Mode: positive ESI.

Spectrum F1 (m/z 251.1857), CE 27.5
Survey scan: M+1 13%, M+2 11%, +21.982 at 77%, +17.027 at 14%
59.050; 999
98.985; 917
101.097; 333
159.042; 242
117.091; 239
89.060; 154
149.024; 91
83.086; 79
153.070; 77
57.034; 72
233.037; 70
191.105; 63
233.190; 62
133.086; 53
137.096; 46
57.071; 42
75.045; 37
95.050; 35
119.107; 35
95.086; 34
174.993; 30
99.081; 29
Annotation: C12H27O5+; most likely C12H26O5 as [M+H]+. No structure assigned. Confidence 0.98. RT = 24.7 min.
Assigned peaks: 57.034 = C3H5O+; 57.071 = C4H9+; 59.050 = C3H7O+; 83.086 = C6H11+; 89.060 = C4H9O2+; 101.097 = C6H13O+; 117.091 = C6H13O2+; 133.086 = C6H13O3+; 137.096 = C9H13O+
Ranked candidates for C12H26O5 [M+H]+: Tetrapropylene glycol, CC(O)COC(C)COC(C)COC(C)CO: 0.31; 1-[2-[2-(2-hydroxypropoxy)propoxy]propoxy]propan-2-ol, CC(O)COCC(C)OCC(C)OCC(C)O: 0.06; 3-[3-[3-(3-hydroxypropoxy)propoxy]propoxy]propan-1-ol, OCCCOCCCOCCCOCCCO: 0.05; CC(O)COC(C)COCC(C)OCC(C)O: 0.03; something else: 0.55

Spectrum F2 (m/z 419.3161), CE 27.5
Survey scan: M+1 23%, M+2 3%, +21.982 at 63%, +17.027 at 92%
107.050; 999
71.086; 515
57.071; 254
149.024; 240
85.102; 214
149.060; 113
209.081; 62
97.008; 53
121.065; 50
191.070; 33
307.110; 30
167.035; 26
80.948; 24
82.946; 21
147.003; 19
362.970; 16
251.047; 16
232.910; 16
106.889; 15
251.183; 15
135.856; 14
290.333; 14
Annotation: C26H43O4+; most likely C26H42O4 as [M+H]+. No structure assigned. Confidence 0.98. RT = 24.8 min.
Assigned peaks: 57.071 = C4H9+; 71.086 = C5H11+; 85.102 = C6H13+; 107.050 = C7H7O+; 121.065 = C8H9O+; 149.024 = C8H5O3+; 149.060 = C9H9O2+; 209.081 = C11H13O4+

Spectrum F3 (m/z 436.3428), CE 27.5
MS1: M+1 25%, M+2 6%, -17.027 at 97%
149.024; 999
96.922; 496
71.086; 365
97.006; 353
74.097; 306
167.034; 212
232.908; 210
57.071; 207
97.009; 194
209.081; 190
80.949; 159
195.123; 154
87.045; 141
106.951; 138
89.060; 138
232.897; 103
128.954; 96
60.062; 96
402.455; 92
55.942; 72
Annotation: Composition C26H46NO4+; not identified further. Confidence 1.00. RT = 24.7 min.
Assigned peaks: 57.071 = C4H9+; 71.086 = C5H11+; 87.045 = C4H7O2+; 149.024 = C8H5O3+; 167.034 = C8H7O4+; 209.081 = C11H13O4+

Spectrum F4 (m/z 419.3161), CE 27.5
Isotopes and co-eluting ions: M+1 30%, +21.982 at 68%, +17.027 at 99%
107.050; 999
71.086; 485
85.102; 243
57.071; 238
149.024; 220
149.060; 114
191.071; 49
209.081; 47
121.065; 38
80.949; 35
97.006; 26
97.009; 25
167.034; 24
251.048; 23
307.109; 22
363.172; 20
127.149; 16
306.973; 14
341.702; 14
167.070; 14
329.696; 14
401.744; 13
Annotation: C26H43O4+; most likely C26H42O4 as [M+H]+. No structure assigned. Confidence 0.98. RT = 24.6 min.
Assigned peaks: 57.071 = C4H9+; 71.086 = C5H11+; 85.102 = C6H13+; 107.050 = C7H7O+; 149.024 = C8H5O3+; 149.060 = C9H9O2+; 191.071 = C11H11O3+; 209.081 = C11H13O4+

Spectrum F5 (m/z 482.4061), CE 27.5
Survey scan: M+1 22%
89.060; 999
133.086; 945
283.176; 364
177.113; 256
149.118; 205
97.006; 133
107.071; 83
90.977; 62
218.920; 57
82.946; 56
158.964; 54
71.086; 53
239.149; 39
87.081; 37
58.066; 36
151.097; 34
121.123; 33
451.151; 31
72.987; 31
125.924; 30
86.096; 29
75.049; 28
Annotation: C25H56NO7+; most likely C25H52O7 as [M+NH4]+. No structure assigned. Confidence 0.90. RT = 24.7 min.
Assigned peaks: 71.086 = C5H11+; 107.071 = C4H11O3+; 149.118 = C7H17O3+; 283.176 = C12H27O7+
Ranked candidates for C25H52O7 [M+NH4]+: CCCCCCCCCCCCCOCCOCCOCCOCCOCCOCCO: 0.27; CCCCCCCCCCCC(C)OCCOCCOCCOCCOCCOCCO (in silico): 0.08; something else: 0.65

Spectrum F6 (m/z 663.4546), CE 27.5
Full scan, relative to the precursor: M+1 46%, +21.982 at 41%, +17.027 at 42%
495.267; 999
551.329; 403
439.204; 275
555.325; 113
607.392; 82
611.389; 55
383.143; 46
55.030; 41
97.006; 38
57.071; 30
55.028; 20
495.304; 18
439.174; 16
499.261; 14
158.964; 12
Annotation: [M+H]+, C42H63O4P, CC(C)(C)c1ccc(OP(=O)(Oc2ccc(C(C)(C)C)cc2C(C)(C)C)Oc2ccc(C(C)(C)C)cc2C(C)(C)C)c(C(C)(C)C)c1, Tris(2,4-di-tert-butylphenyl)phosphate [level 2]. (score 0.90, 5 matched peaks). RT = 24.4 min.
Assigned peaks: 383.143 = C22H24O4P+; 439.204 = C26H32O4P+; 495.267 = C30H40O4P+; 551.329 = C34H48O4P+; 607.392 = C38H56O4P+ loss of C4H8

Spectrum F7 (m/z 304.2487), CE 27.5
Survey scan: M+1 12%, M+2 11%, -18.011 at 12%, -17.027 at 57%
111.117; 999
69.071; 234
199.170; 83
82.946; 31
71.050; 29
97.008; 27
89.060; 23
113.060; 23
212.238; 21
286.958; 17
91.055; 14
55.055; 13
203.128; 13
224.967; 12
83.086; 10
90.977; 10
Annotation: Composition C16H34NO4+; not identified further. Confidence 1.00. RT = 24.4 min.
Assigned peaks: 69.071 = C5H9+; 111.117 = C8H15+; 199.170 = C12H23O2+

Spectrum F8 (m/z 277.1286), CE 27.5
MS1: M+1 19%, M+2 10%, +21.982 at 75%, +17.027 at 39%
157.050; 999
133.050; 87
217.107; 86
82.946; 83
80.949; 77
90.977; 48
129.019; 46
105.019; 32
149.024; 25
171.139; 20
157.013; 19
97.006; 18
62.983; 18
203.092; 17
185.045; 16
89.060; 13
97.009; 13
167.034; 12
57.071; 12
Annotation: Triethyl citrate, C12H20O7, [M+H]+, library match (level 2). SMILES CCOC(=O)CC(O)(CC(=O)OCC)C(=O)OCC. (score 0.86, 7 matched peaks). RT = 24.6 min.
Assigned peaks: 105.019 = C3H5O4+; 129.019 = C5H5O4+; 133.050 = C5H9O4+; 157.050 = C7H9O4+; 203.092 = C9H15O5+ loss of C3H6O2

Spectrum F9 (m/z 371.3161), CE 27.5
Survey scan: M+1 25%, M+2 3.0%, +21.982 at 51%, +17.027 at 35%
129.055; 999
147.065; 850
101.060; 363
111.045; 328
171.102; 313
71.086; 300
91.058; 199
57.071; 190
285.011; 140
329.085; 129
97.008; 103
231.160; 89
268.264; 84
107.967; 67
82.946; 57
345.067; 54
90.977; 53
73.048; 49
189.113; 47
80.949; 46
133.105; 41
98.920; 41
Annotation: Level 3: C22H42O4 | [M+H]+ | Di(2-ethylhexyl) adipate or isomer | CCCCC(CC)COC(=O)CCCCC(=O)OCC(CC)CCCC. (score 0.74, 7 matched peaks). RT = 24.9 min.
Assigned peaks: 57.071 = C4H9+; 71.086 = C5H11+; 101.060 = C5H9O2+; 111.045 = C6H7O2+; 129.055 = C6H9O3+; 147.065 = C6H11O4+

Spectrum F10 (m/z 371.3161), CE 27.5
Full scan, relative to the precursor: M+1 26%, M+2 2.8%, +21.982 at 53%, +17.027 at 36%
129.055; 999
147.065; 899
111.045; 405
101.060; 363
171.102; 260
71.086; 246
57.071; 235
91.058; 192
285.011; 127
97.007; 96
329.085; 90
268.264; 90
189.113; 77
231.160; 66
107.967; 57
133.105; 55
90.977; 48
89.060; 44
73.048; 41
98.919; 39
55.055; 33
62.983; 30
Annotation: Formula C22H42O4, ion [M+H]+. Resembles Di(2-ethylhexyl) adipate (O(CC(CC)CCCC)C(=O)CCCCC(=O)OCC(CC)CCCC) but not peak for peak; possibly an isomer. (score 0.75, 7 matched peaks). RT = 24.5 min.
Assigned peaks: 55.055 = C4H7+; 57.071 = C4H9+; 71.086 = C5H11+; 101.060 = C5H9O2+; 111.045 = C6H7O2+; 129.055 = C6H9O3+; 147.065 = C6H11O4+

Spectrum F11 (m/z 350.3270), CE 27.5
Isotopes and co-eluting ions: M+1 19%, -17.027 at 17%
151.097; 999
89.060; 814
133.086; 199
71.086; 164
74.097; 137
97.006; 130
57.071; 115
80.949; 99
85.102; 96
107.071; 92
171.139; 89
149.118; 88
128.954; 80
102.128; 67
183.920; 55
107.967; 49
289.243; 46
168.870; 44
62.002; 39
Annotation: C19H44NO4+; most likely C19H40O4 as [M+NH4]+. No structure assigned. Confidence 0.93. RT = 24.6 min.
Assigned peaks: 57.071 = C4H9+; 71.086 = C5H11+; 85.102 = C6H13+; 107.071 = C4H11O3+; 149.118 = C7H17O3+; 151.097 = C6H15O4+; 171.139 = C10H19O2+
Ranked candidates for C19H40O4 [M+NH4]+: 2-[2-(2-tridecoxyethoxy)ethoxy]ethanol, CCCCCCCCCCCCCOCCOCCOCCO: 0.50; 2-[2-(2-tridecan-2-yloxyethoxy)ethoxy]ethanol, CCCCCCCCCCCC(C)OCCOCCOCCO: 0.07; 2-[2-[2-(11-methyldodecoxy)ethoxy]ethoxy]ethanol, CC(C)CCCCCCCCCCOCCOCCOCCO: 0.03; something else: 0.40

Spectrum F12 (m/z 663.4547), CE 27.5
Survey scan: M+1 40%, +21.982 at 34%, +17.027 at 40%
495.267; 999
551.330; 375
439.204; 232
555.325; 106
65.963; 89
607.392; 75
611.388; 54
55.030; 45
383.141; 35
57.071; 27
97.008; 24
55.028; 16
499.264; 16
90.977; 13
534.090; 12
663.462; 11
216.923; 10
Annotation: Tris(2,4-di-tert-butylphenyl)phosphate, C42H63O4P, [M+H]+, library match (level 2). SMILES c1cc(OP(=O)(Oc2ccc(C(C)(C)C)cc2C(C)(C)C)Oc2ccc(C(C)(C)C)cc2C(C)(C)C)c(C(C)(C)C)cc1C(C)(C)C No standard was run, so an isomer is possible. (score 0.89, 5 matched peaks). RT = 24.8 min.
Assigned peaks: 383.141 = C22H24O4P+; 439.204 = C26H32O4P+; 495.267 = C30H40O4P+; 551.330 = C34H48O4P+; 607.392 = C38H56O4P+ loss of C4H8; 663.462 = precursor

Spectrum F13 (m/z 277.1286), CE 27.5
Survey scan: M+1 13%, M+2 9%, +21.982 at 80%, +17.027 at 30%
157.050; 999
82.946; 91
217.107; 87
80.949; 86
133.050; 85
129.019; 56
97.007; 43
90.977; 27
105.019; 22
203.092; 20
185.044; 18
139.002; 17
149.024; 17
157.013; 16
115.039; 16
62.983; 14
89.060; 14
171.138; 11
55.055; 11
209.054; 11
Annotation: Putatively Triethyl citrate (C12H20O7, [M+H]+): CCOC(=O)CC(O)(CC(=O)OCC)C(=O)OCC. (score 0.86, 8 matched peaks). RT = 24.8 min.
Assigned peaks: 105.019 = C3H5O4+; 115.039 = C5H7O3+; 129.019 = C5H5O4+; 133.050 = C5H9O4+; 157.050 = C7H9O4+; 203.092 = C9H15O5+ loss of C3H6O2

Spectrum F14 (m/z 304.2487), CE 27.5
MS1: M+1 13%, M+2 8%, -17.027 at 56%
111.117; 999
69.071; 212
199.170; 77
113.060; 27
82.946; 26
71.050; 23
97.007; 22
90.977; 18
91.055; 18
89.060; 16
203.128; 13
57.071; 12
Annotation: Composition C16H34NO4+; not identified further. Confidence 1.00. RT = 24.8 min.
Assigned peaks: 69.071 = C5H9+; 111.117 = C8H15+; 199.170 = C12H23O2+

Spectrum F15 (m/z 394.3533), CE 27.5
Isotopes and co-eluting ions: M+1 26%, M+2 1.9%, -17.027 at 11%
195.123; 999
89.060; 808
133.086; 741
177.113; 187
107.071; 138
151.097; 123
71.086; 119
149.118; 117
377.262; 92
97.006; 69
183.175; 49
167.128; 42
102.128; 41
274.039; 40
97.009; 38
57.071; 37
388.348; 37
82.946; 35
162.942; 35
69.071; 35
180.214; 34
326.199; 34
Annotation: C21H48NO5+; most likely C21H44O5 as [M+NH4]+. No structure assigned. Confidence 0.95. RT = 24.7 min.
Assigned peaks: 71.086 = C5H11+; 107.071 = C4H11O3+; 149.118 = C7H17O3+; 151.097 = C6H15O4+; 183.175 = C12H23O+; 195.123 = C8H19O5+
Ranked candidates for C21H44O5 [M+NH4]+: 2-[2-[2-(2-tridecoxyethoxy)ethoxy]ethoxy]ethanol, CCCCCCCCCCCCCOCCOCCOCCOCCO: 0.13; 2-[2-[2-(2-tridecan-7-yloxyethoxy)ethoxy]ethoxy]ethanol, CCCCCCC(CCCCCC)OCCOCCOCCOCCO: 0.06; CCCCCCCCCCCC(C)OCCOCCOCCOCCO (in silico): 0.04; something else: 0.77

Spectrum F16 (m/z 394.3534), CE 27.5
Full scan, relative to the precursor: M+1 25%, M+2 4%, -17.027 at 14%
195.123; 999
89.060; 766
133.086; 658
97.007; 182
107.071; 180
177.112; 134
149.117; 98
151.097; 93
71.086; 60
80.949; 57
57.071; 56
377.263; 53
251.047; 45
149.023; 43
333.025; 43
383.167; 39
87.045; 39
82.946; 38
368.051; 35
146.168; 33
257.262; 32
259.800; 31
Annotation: C21H48NO5+; most likely C21H44O5 as [M+NH4]+. No structure assigned. Confidence 0.95. RT = 24.5 min.
Assigned peaks: 57.071 = C4H9+; 71.086 = C5H11+; 107.071 = C4H11O3+; 149.117 = C7H17O3+; 151.097 = C6H15O4+; 195.123 = C8H19O5+
Ranked candidates for C21H44O5 [M+NH4]+: 2-[2-[2-(2-tridecoxyethoxy)ethoxy]ethoxy]ethanol, CCCCCCCCCCCCCOCCOCCOCCOCCO: 0.13; 2-[2-[2-(2-tridecan-7-yloxyethoxy)ethoxy]ethoxy]ethanol, CCCCCCC(CCCCCC)OCCOCCOCCOCCO: 0.06; CCCCCCCCCCCC(C)OCCOCCOCCOCCO (in silico): 0.04; something else: 0.77

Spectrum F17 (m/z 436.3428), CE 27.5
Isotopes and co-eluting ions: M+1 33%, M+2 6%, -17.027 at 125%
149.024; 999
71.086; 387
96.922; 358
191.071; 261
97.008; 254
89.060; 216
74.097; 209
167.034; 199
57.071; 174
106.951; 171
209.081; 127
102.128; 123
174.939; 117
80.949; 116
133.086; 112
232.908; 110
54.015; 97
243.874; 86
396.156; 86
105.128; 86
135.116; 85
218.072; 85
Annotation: Composition C26H46NO4+; not identified further. Confidence 0.94. RT = 24.5 min.
Assigned peaks: 57.071 = C4H9+; 71.086 = C5H11+; 135.116 = C10H15+; 149.024 = C8H5O3+; 167.034 = C8H7O4+; 191.071 = C11H11O3+; 209.081 = C11H13O4+

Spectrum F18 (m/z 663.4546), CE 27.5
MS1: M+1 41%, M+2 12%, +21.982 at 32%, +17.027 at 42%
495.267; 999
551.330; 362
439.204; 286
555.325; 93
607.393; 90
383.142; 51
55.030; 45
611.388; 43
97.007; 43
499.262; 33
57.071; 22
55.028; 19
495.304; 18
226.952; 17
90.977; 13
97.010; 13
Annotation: Level 2: Tris(2,4-di-tert-butylphenyl)phosphate | C42H63O4P | [M+H]+ | CC(C)(C)c1ccc(OP(=O)(Oc2ccc(C(C)(C)C)cc2C(C)(C)C)Oc2ccc(C(C)(C)C)cc2C(C)(C)C)c(C(C)(C)C)c1 Regioisomers cannot be ruled out by MS2. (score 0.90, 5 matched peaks). RT = 24.6 min.
Assigned peaks: 383.142 = C22H24O4P+; 439.204 = C26H32O4P+; 495.267 = C30H40O4P+; 551.330 = C34H48O4P+; 607.393 = C38H56O4P+ loss of C4H8

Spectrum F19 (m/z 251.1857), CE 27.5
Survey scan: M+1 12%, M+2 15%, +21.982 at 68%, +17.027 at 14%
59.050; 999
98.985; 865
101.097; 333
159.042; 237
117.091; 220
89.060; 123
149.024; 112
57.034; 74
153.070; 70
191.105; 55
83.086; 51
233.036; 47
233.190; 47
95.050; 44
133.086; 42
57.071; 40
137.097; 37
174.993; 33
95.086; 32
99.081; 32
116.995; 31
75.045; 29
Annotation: C12H27O5+; most likely C12H26O5 as [M+H]+. No structure assigned. Confidence 0.98. RT = 24.5 min.
Assigned peaks: 57.034 = C3H5O+; 59.050 = C3H7O+; 83.086 = C6H11+; 89.060 = C4H9O2+; 95.050 = C6H7O+; 101.097 = C6H13O+; 117.091 = C6H13O2+; 133.086 = C6H13O3+
Ranked candidates for C12H26O5 [M+H]+: Tetrapropylene glycol, CC(O)COC(C)COC(C)COC(C)CO: 0.31; 1-[2-[2-(2-hydroxypropoxy)propoxy]propoxy]propan-2-ol, CC(O)COCC(C)OCC(C)OCC(C)O: 0.06; 3-[3-[3-(3-hydroxypropoxy)propoxy]propoxy]propan-1-ol, OCCCOCCCOCCCOCCCO: 0.05; CC(O)COC(C)COCC(C)OCC(C)O: 0.03; something else: 0.55

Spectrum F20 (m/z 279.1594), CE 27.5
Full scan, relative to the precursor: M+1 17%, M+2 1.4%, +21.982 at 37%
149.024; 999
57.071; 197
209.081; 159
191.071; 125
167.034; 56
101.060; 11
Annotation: C16H23O4+; most likely C16H22O4 as [M+H]+. No structure assigned. Likely class: Benzene and substituted derivatives. Confidence 0.96. RT = 24.7 min.
Assigned peaks: 57.071 = C4H9+; 149.024 = C8H5O3+; 167.034 = C8H7O4+; 191.071 = C11H11O3+ loss of C5H12O; 209.081 = C11H13O4+ loss of C5H10
Ranked candidates for C16H22O4 [M+H]+: 2-O-pentan-2-yl 1-O-propyl benzene-1,2-dicarboxylate, CCCOC(=O)c1ccccc1C(=O)OC(C)CCC: 0.06; Dibutyl phthalate, CCCCOC(=O)c1ccccc1C(=O)OCCCC: 0.04; Diisobutyl phthalate, CC(C)COC(=O)c1ccccc1C(=O)OCC(C)C: 0.03; something else: 0.87

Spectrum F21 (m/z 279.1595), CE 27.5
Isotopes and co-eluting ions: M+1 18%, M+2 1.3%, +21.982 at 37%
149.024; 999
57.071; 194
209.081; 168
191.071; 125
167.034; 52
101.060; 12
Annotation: C16H23O4+; most likely C16H22O4 as [M+H]+. No structure assigned. Confidence 0.96. RT = 24.6 min.
Assigned peaks: 57.071 = C4H9+; 149.024 = C8H5O3+; 167.034 = C8H7O4+; 191.071 = C11H11O3+ loss of C5H12O; 209.081 = C11H13O4+ loss of C5H10
Ranked candidates for C16H22O4 [M+H]+: 2-O-pentan-2-yl 1-O-propyl benzene-1,2-dicarboxylate, CCCOC(=O)c1ccccc1C(=O)OC(C)CCC: 0.06; Dibutyl phthalate, CCCCOC(=O)c1ccccc1C(=O)OCCCC: 0.04; Diisobutyl phthalate, CC(C)COC(=O)c1ccccc1C(=O)OCC(C)C: 0.03; something else: 0.87

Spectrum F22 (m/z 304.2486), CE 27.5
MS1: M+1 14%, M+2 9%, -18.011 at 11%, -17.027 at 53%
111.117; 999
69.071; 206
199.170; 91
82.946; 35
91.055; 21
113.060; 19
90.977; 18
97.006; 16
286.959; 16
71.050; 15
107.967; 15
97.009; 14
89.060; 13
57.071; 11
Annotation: Composition C16H34NO4+; not identified further. Confidence 1.00. RT = 24.6 min.
Assigned peaks: 69.071 = C5H9+; 111.117 = C8H15+; 199.170 = C12H23O2+

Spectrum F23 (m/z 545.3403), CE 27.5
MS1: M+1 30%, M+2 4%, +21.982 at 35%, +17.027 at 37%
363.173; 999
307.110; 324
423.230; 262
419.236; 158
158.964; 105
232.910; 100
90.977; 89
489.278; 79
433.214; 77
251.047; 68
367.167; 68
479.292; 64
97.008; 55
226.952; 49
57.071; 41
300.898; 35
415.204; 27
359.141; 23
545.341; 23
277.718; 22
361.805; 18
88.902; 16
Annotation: No confident match or formula. RT = 24.7 min

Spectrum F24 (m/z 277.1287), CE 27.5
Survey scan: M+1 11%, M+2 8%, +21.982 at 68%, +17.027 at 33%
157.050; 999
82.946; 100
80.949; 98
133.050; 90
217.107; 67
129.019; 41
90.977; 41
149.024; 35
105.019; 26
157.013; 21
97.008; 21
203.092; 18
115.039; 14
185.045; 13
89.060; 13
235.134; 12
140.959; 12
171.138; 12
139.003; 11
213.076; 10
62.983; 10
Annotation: Triethyl citrate, C12H20O7, [M+H]+, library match (level 2). SMILES C(C(=O)OCC)C(O)(CC(=O)OCC)C(=O)OCC. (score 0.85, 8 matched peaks). RT = 24.4 min.
Assigned peaks: 105.019 = C3H5O4+; 115.039 = C5H7O3+; 129.019 = C5H5O4+; 133.050 = C5H9O4+; 157.050 = C7H9O4+; 203.092 = C9H15O5+ loss of C3H6O2; 213.076 = C10H13O5+ loss of C2H8O2

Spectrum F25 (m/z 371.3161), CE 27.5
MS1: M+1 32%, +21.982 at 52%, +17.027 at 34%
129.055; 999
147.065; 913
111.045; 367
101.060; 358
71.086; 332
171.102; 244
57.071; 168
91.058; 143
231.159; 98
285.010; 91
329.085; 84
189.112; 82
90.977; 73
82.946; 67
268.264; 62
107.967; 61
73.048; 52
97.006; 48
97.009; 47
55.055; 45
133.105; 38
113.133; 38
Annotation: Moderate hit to Di(2-ethylhexyl) adipate, CCCCC(CC)COC(=O)CCCCC(=O)OCC(CC)CCCC; C22H42O4 as [M+H]+. The formula is firmer than the structure. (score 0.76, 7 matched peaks). RT = 24.7 min.
Assigned peaks: 55.055 = C4H7+; 57.071 = C4H9+; 71.086 = C5H11+; 101.060 = C5H9O2+; 111.045 = C6H7O2+; 129.055 = C6H9O3+; 147.065 = C6H11O4+

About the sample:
Organism or sample type: Homo sapiens
Instrument: Thermo Q Exactive Orbitrap
Sample: treatment: adipogenic differentiation cocktail; strain: TERT-hWA; extract: hexane phase; material: Adipocyte spheroids; method: hexane phase; reversed phase C18; positive mode; time: day 19
Title: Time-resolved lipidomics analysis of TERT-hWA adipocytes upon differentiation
